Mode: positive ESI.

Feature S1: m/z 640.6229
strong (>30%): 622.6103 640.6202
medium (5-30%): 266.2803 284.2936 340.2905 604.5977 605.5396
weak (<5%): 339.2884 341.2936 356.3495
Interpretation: C40H82NO4+; most likely C40H81NO4 as [M+H]+. No structure assigned. Class: Sphingolipids. Retention 474 s.
Fragment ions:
  m/z 640.6202 precursor
  m/z 622.6103 C40H80NO3+ (loss of H2O)
  m/z 356.3495 C22H46NO2+
  m/z 339.2884 C21H39O3+
  m/z 284.2936 C18H38NO+

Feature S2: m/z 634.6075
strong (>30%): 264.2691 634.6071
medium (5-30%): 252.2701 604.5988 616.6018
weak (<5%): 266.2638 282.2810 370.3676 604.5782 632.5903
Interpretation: C41H79NO3, [M+H]+: Cer 18:1;O2/23:1 or an isomer (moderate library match). Class: ceramide. Retention 477 s.
Fragment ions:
  m/z 634.6071 precursor
  m/z 616.6018 C41H78NO2+ (loss of H2O)
  m/z 604.5988 C40H78NO2+ (loss of CH2O)
  m/z 370.3676 C23H48NO2+
  m/z 264.2691 C18H34N+

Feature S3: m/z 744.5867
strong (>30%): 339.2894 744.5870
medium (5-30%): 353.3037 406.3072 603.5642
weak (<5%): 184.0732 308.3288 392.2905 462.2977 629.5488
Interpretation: Ion formula C42H83NO7P+; adduct and structure open. Class: Glycerophospholipids. Retention 482 s.
Fragment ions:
  m/z 744.5870 precursor
  m/z 629.5488 C41H73O4+ (loss of CH10NO3P)
  m/z 462.2977 C23H45NO6P+
  m/z 406.3072 C21H45NO4P+
  m/z 392.2905 C20H43NO4P+
  m/z 353.3037 C22H41O3+
  m/z 339.2894 C21H39O3+
  m/z 308.3288 C21H42N+
  m/z 184.0732 C5H15NO4P+

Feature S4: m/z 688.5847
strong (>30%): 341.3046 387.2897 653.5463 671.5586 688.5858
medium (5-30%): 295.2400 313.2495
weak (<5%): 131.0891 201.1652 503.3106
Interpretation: Fragments are those of a diacylglycerol. Mass fits DG 18:0_22:5, C43H74O5, as [M+NH4]+. Retention 487 s.
Fragment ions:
  m/z 688.5858 precursor
  m/z 671.5586 C43H75O5+ (loss of NH3)
  m/z 653.5463 C43H73O4+ (loss of H2O + NH3)
  m/z 387.2897 C25H39O3+
  m/z 341.3046 C21H41O3+
  m/z 295.2400 C22H31+

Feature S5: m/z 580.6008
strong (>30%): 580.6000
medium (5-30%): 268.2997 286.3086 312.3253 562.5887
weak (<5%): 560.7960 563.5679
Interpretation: C38H78NO2+; most likely C38H77NO2 as [M+H]+. No structure assigned. Retention 507 s.
Candidates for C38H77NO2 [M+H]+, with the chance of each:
  N-[(2S,3R)-3-hydroxyoctadecan-2-yl]icosanamide, CCCCCCCCCCCCCCCCCCCC(=O)NC(C)C(O)CCCCCCCCCCCCCCC: 29%
  N-(1-hydroxyoctadecan-2-yl)icosanamide, CCCCCCCCCCCCCCCCCCCC(=O)NC(CO)CCCCCCCCCCCCCCCC: 10%
  something else: 61%
Fragment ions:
  m/z 580.6000 precursor
  m/z 562.5887 C38H76NO+ (loss of H2O)
  m/z 312.3253 C20H42NO+
  m/z 286.3086 C18H40NO+
  m/z 268.2997 C18H38N+

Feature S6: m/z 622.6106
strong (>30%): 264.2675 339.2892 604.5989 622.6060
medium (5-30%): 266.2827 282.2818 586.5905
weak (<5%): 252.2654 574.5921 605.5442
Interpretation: C40H80NO3+; most likely C40H79NO3 as [M+H]+. No structure assigned. Class: Sphingolipids. Retention 507 s.
Fragment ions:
  m/z 622.6060 precursor
  m/z 604.5989 C40H78NO2+ (loss of H2O)
  m/z 586.5905 C40H76NO+ (loss of 2 H2O)
  m/z 339.2892 C21H39O3+
  m/z 266.2827 C18H36N+
  m/z 264.2675 C18H34N+

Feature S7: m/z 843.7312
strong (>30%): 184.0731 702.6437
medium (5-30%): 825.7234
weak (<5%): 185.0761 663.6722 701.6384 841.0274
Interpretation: Level 3: SM 44:1;O2 | C49H99N2O6P | [M+H]+. Retention 521 s.
Fragment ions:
  m/z 825.7234 C49H98N2O5P+ (loss of H2O)
  m/z 184.0731 C5H15NO4P+

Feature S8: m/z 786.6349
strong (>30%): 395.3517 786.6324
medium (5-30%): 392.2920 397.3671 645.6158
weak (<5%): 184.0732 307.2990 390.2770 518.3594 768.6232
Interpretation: C45H89NO7P+; most likely C45H88NO7P as [M+H]+. No structure assigned. Retention 523 s.
Fragment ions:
  m/z 786.6324 precursor
  m/z 768.6232 C45H87NO6P+ (loss of H2O)
  m/z 645.6158 C43H81O3+ (loss of C2H8NO4P)
  m/z 518.3594 C27H53NO6P+
  m/z 397.3671 C25H49O3+
  m/z 395.3517 C25H47O3+
  m/z 307.2990 C21H39O+

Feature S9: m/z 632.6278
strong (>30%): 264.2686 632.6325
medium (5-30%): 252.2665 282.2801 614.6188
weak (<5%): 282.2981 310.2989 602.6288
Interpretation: C42H82NO2+; most likely C42H83NO3 as [M+H-H2O]+. No structure assigned. Class: Sphingolipids. Retention 535 s.
Fragment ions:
  m/z 632.6325 precursor
  m/z 614.6188 C42H80NO+ (loss of H2O)
  m/z 282.2801 C18H36NO+
  m/z 264.2686 C18H34N+

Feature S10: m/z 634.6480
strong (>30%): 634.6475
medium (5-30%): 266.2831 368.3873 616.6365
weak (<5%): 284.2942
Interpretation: Ion formula C42H84NO2+; adduct and structure open. Retention 540 s.
Candidates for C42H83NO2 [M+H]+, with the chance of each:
  N-[(E,2S,3R)-3-hydroxyoctadec-4-en-2-yl]tetracosanamide, CCCCCCCCCCCCCC=CC(O)C(C)NC(=O)CCCCCCCCCCCCCCCCCCCCCCC: 30%
  something else: 70%
Fragment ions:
  m/z 634.6475 precursor
  m/z 616.6365 C42H82NO+ (loss of H2O)
  m/z 368.3873 C24H50NO+
  m/z 284.2942 C18H38NO+
  m/z 266.2831 C18H36N+

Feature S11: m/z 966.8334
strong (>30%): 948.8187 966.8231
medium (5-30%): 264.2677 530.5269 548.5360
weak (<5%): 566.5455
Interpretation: C58H112NO9+; most likely C58H111NO9 as [M+H]+. No structure assigned. Retention 557 s.
Candidates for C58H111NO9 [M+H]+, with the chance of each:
  CCCCCCCCCCCCCC=CC(O)C(COC1OC(CO)C(O)C(O)C1OC(=O)CCCCCCCCCCCCCCC)NC(=O)CCCCCCCCCCCCCCCCC (in silico): 17%
  CCCCCCCCCCCCCC=CC(O)C(COC1OC(COC(=O)CCCCCCCCCCCCCCC)C(O)C(O)C1O)NC(=O)CCCCCCCCCCCCCCCCC (in silico): 3%
  something else: 80%
Fragment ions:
  m/z 966.8231 precursor
  m/z 948.8187 C58H110NO8+ (loss of H2O)
  m/z 548.5360 C36H70NO2+
  m/z 264.2677 C18H34N+

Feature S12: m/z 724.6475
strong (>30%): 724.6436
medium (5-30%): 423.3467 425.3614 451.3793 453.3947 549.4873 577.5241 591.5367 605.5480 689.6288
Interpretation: Ion formula C44H86NO6+; adduct and structure open. Retention 560 s.
Fragment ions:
  m/z 724.6436 precursor
  m/z 689.6288 C44H83NO4+•
  m/z 605.5480 C39H73O4+ (loss of C5H13NO2)
  m/z 549.4873 C35H65O4+ (loss of C9H21NO2)
  m/z 453.3947 C28H53O4+
  m/z 451.3793 C28H51O4+
  m/z 425.3614 C26H49O4+
  m/z 423.3467 C26H47O4+

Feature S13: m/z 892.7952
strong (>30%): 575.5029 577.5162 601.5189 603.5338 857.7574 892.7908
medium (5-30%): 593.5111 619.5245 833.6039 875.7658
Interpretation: C55H106NO7+; most likely C55H102O7 as [M+NH4]+. No structure assigned. Class: Glycerolipids. Retention 562 s.
Fragment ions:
  m/z 892.7908 precursor
  m/z 875.7658 C55H103O7+ (loss of NH3)
  m/z 857.7574 C55H101O6+ (loss of H2O + NH3)
  m/z 603.5338 C39H71O4+
  m/z 593.5111 C37H69O5+
  m/z 577.5162 C37H69O4+
  m/z 575.5029 C37H67O4+

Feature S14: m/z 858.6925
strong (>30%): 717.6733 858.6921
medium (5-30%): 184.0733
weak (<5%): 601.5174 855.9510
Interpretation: Ion formula C49H97NO8P+; adduct and structure open. Class: Glycerophospholipids. Retention 563 s.
Fragment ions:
  m/z 858.6921 precursor
  m/z 717.6733 C47H89O4+ (loss of C2H8NO4P)
  m/z 184.0733 C5H15NO4P+

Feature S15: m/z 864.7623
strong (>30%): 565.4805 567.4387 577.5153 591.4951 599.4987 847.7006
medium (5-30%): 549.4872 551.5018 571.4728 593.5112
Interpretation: Tentative composition C53H102NO7+. Retention 564 s.
Fragment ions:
  m/z 593.5112 C37H69O5+
  m/z 591.4951 C37H67O5+
  m/z 577.5153 C37H69O4+
  m/z 565.4805 C35H65O5+
  m/z 551.5018 C35H67O4+
  m/z 549.4872 C35H65O4+

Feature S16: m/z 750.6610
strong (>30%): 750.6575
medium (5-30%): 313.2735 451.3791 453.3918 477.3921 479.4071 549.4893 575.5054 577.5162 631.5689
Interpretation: Ion formula C46H88NO6+; adduct and structure open. Class: Glycerolipids. Retention 566 s.
Fragment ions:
  m/z 750.6575 precursor
  m/z 577.5162 C37H69O4+ (loss of C9H19NO2)
  m/z 575.5054 C37H67O4+ (loss of C9H21NO2)
  m/z 549.4893 C35H65O4+
  m/z 479.4071 C30H55O4+
  m/z 477.3921 C30H53O4+
  m/z 453.3918 C28H53O4+
  m/z 451.3791 C28H51O4+
  m/z 313.2735 C19H37O3+

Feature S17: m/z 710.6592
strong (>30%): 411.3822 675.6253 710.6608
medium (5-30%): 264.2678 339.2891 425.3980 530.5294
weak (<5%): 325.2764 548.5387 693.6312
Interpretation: C44H88NO5+; most likely C44H84O5 as [M+NH4]+. No structure assigned. Class: Glycerolipids. Retention 568 s.
Fragment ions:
  m/z 710.6608 precursor
  m/z 675.6253 C44H83O4+ (loss of H2O + NH3)
  m/z 425.3980 C27H53O3+
  m/z 411.3822 C26H51O3+
  m/z 339.2891 C21H39O3+
  m/z 264.2678 C18H34N+

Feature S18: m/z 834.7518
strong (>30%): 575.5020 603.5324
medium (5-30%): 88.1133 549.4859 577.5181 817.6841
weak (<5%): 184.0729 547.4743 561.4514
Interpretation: Ion formula C52H100NO6+; adduct and structure open. Retention 574 s.
Fragment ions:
  m/z 603.5324 C39H71O4+
  m/z 577.5181 C37H69O4+
  m/z 575.5020 C37H67O4+
  m/z 549.4859 C35H65O4+

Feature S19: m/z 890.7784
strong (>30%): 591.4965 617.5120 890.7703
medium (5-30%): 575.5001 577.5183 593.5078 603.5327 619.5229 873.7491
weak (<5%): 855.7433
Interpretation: TG 52:3;O, C55H100O7, [M+NH4]+ (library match). Sum composition; the individual chains are not resolved. Retention 574 s.
Fragment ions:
  m/z 890.7703 precursor
  m/z 873.7491 C55H101O7+ (loss of NH3)
  m/z 855.7433 C55H99O6+ (loss of H2O + NH3)
  m/z 617.5120 C39H69O5+
  m/z 591.4965 C37H67O5+
  m/z 577.5183 C37H69O4+
  m/z 575.5001 C37H67O4+

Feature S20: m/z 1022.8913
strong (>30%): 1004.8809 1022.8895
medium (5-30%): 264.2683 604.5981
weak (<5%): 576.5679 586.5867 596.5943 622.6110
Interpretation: C62H120NO9+; most likely C62H119NO9 as [M+H]+. No structure assigned. Class: Sphingolipids. Retention 586 s.
Candidates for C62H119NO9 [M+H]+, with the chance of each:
  CCCCCCCCCCCCCC=CC(O)C(COC1OC(CO)C(O)C(O)C1OC(=O)CCCCCCCCCCCCCCC)NC(=O)CCCCCCCCCCCCCCCCCCCCC (in silico): 20%
  CCCCCCCCCCCCCC=CC(O)C(COC1OC(COC(=O)CCCCCCCCCCCCCCC)C(O)C(O)C1O)NC(=O)CCCCCCCCCCCCCCCCCCCCC (in silico): 4%
  something else: 76%
Fragment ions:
  m/z 1022.8895 precursor
  m/z 1004.8809 C62H118NO8+ (loss of H2O)
  m/z 604.5981 C40H78NO2+
  m/z 264.2683 C18H34N+

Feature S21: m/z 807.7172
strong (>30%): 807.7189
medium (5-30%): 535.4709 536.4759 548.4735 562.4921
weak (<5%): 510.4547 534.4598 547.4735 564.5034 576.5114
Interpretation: Ion formula C49H95N2O6+; adduct and structure open. Another ion of the same compound would help confirm this. Retention 589 s.
Fragment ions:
  m/z 807.7189 precursor
  m/z 576.5114 C37H68O4+•
  m/z 547.4735 C35H63O4+

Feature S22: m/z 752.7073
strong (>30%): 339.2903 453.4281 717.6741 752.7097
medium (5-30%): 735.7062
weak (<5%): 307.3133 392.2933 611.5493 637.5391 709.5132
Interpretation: DG 18:1_26:0, C47H90O5, [M+NH4]+; diacylglycerol by its class-specific fragments. Retention 596 s.
Fragment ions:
  m/z 752.7097 precursor
  m/z 717.6741 C47H89O4+ (loss of H2O + NH3)
  m/z 453.4281 C29H57O3+
  m/z 339.2903 C21H39O3+

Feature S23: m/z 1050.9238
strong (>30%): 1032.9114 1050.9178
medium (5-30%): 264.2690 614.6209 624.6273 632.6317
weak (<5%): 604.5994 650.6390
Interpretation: C64H124NO9+; most likely C64H123NO9 as [M+H]+. No structure assigned. Class: Sphingolipids. Retention 600 s.
Candidates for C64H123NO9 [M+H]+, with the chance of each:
  CCCCCCCCCCCCCC=CC(O)C(COC1OC(CO)C(O)C(O)C1OC(=O)CCCCCCCCCCCCCCC)NC(=O)CCCCCCCCCCCCCCCCCCCCCCC (in silico): 17%
  CCCCCCCCCCCCCC=CC(O)C(COC1OC(COC(=O)CCCCCCCCCCCCCCC)C(O)C(O)C1O)NC(=O)CCCCCCCCCCCCCCCCCCCCCCC (in silico): 7%
  something else: 76%
Fragment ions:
  m/z 1050.9178 precursor
  m/z 1032.9114 C64H122NO8+ (loss of H2O)
  m/z 632.6317 C42H82NO2+
  m/z 624.6273 C40H82NO3+
  m/z 614.6209 C42H80NO+
  m/z 604.5994 C40H78NO2+
  m/z 264.2690 C18H34N+

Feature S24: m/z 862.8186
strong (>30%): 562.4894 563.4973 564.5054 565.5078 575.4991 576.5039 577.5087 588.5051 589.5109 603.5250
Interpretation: Unassigned. Retention 617 s.

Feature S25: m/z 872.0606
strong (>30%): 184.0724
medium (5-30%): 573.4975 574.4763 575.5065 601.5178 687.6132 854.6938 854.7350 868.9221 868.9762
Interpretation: Unknown. Retention 622 s.

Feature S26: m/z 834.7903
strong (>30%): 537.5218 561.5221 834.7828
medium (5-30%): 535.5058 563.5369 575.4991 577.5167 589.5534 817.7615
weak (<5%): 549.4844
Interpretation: Tentative: TG O-50:2 (C53H100O5, [M+NH4]+). Compound class: ether triacylglycerol. Retention 645 s.
Fragment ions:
  m/z 834.7828 precursor
  m/z 561.5221 C37H69O3+
  m/z 537.5218 C35H69O3+
  m/z 535.5058 C35H67O3+

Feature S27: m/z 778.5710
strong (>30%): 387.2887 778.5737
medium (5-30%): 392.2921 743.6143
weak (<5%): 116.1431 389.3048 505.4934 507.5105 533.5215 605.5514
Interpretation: Ion formula C45H81NO7P+; adduct and structure open. Class: Glycerophospholipids. Retention 650 s.
Fragment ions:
  m/z 778.5737 precursor
  m/z 605.5514 C39H73O4+ (loss of C6H8NO3P)
  m/z 507.5105 C34H67O2+
  m/z 389.3048 C25H41O3+
  m/z 387.2887 C25H39O3+
  m/z 116.1431 C7H18N+

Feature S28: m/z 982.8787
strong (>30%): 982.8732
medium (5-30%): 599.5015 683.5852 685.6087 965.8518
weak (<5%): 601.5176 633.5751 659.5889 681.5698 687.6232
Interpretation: Ion formula C63H116NO6+; adduct and structure open. Retention 656 s.
Fragment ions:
  m/z 982.8732 precursor
  m/z 965.8518 C63H113O6+ (loss of NH3)
  m/z 687.6232 C45H83O4+
  m/z 685.6087 C45H81O4+
  m/z 683.5852 C44H77NO4+•
  m/z 601.5176 C39H69O4+
  m/z 599.5015 C39H67O4+

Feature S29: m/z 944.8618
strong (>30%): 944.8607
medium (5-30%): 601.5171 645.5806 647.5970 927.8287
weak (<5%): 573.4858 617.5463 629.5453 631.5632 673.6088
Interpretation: Ion formula C60H114NO6+; adduct and structure open. Retention 659 s.
Fragment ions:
  m/z 944.8607 precursor
  m/z 673.6088 C44H81O4+
  m/z 647.5970 C42H79O4+
  m/z 645.5806 C42H77O4+
  m/z 631.5632 C41H75O4+
  m/z 629.5453 C41H73O4+
  m/z 617.5463 C40H73O4+
  m/z 601.5171 C39H69O4+
  m/z 573.4858 C37H65O4+

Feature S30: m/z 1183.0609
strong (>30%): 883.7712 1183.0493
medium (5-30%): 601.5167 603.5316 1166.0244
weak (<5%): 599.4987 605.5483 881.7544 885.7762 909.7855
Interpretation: C75H140NO8+; most likely C75H136O8 as [M+NH4]+. No structure assigned. Class: Glycerolipids. Retention 682 s.
Fragment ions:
  m/z 1183.0493 precursor
  m/z 1166.0244 C75H137O8+ (loss of NH3)
  m/z 909.7855 C59H105O6+
  m/z 883.7712 C57H103O6+
  m/z 881.7544 C57H101O6+

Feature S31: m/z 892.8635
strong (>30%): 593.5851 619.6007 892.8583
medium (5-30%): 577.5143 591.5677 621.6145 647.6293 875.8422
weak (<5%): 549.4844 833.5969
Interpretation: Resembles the [M+NH4]+ spectrum of TG O-50:1 (m/z 836.8066); the precursor differs by +C4H8. (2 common, 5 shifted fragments) Formula C57H110O5, [M+NH4]+. Likely change: C4H8 more (longer chain). The link is tentative. Retention 686 s.
Fragment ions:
  m/z 892.8583 precursor
  m/z 621.6145 C41H81O3+
  m/z 619.6007 C41H79O3+
  m/z 593.5851 C39H77O3+

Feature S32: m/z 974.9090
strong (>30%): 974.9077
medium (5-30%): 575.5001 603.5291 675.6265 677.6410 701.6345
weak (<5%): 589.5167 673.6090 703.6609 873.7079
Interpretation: Ion formula C62H120NO6+; adduct and structure open. Class: Glycerolipids. Retention 687 s.
Fragment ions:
  m/z 974.9077 precursor
  m/z 703.6609 C46H87O4+
  m/z 701.6345 C45H83NO4+•
  m/z 677.6410 C44H85O4+
  m/z 675.6265 C44H83O4+
  m/z 673.6090 C44H81O4+
  m/z 589.5167 C38H69O4+
  m/z 575.5001 C37H67O4+

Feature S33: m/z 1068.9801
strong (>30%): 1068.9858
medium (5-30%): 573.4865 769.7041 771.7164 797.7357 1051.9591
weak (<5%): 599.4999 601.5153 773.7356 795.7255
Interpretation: C69H130NO6+; most likely C69H126O6 as [M+NH4]+. No structure assigned. Class: Glycerolipids. Retention 717 s.
Fragment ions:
  m/z 1068.9858 precursor
  m/z 1051.9591 C69H127O6+ (loss of NH3)
  m/z 797.7357 C53H97O4+
  m/z 795.7255 C53H95O4+
  m/z 773.7356 C51H97O4+
  m/z 771.7164 C51H95O4+
  m/z 769.7041 C51H93O4+
  m/z 601.5153 C39H69O4+
  m/z 599.4999 C39H67O4+

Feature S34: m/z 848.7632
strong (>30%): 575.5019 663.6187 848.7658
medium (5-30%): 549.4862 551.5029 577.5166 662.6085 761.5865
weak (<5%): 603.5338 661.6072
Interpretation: Ion formula C53H102NO6+; adduct and structure open. Retention 1064 s.
Fragment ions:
  m/z 848.7658 precursor
  m/z 662.6085 C42H80NO4+ (loss of C11H22O2)
  m/z 603.5338 C39H71O4+
  m/z 577.5166 C37H69O4+
  m/z 575.5019 C37H67O4+
  m/z 551.5029 C35H67O4+
  m/z 549.4862 C35H65O4+

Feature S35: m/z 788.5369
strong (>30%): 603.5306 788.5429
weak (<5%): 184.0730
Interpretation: Ion formula C42H79NO10P+; adduct and structure open. Class: Glycerophospholipids. Retention 1072 s.
Fragment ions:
  m/z 788.5429 precursor
  m/z 603.5306 C39H71O4+ (loss of C3H8NO6P)
  m/z 184.0730 C5H15NO4P+

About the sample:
Organism: Mus musculus
Material: sciatic nerve
Health: control
Enos background: +/+
Genotype: db/m
Data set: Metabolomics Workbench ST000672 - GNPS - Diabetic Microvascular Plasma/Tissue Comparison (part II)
